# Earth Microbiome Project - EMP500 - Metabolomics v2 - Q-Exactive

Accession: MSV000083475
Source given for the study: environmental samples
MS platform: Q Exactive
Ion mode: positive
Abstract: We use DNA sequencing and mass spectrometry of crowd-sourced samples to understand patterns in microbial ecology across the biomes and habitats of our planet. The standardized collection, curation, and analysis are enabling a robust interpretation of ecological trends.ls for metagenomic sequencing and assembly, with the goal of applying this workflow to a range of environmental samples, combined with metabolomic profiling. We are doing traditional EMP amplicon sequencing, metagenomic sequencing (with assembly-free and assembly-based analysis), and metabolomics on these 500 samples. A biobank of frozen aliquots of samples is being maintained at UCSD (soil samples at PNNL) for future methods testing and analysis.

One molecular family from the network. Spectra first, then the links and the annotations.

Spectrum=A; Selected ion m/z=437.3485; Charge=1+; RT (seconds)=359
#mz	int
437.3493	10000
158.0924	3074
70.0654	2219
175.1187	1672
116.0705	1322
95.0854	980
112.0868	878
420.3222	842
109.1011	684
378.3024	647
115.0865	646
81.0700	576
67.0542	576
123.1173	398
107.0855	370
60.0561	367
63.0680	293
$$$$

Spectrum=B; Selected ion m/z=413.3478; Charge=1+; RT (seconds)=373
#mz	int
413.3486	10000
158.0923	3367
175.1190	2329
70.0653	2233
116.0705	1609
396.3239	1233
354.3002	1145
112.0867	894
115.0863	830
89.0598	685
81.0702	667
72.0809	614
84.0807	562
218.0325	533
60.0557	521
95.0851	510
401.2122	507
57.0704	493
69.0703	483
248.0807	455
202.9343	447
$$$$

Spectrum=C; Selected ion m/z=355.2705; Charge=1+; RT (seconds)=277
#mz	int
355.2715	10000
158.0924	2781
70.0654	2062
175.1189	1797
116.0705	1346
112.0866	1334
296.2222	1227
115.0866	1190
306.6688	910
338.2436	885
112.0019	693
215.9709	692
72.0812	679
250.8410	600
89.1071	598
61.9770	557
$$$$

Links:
A vs B: delta m/z 24.0007, +C2
B vs C: delta m/z 58.0773, +C4H10

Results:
B: Tentative: C16:0 N-Acyl Arginine (C22H44N4O3, [M+H]+), N(CCCC(NC(=O)CCCCCCCCCCCCCCC)C(=O)O)=C(N)N, or a close isomer. Branching and double-bond position are not determined by this spectrum.
A: Main product ions: 158.0924 C6H12N3O2+, 70.0654 C4H8N+. Likely formula C24H44N4O3 ([M+H]+, ion C24H45N4O3+).
C: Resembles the [M+NH4]+ spectrum of a known compound (CCCCCCCCCCC(=O)NC(Cc1c[nH]cn1)C(=O)O, m/z 341.2547); the precursor differs by +CH2. Formula C18H31N3O3, [M+NH4]+. The formula is firmer than the structure.
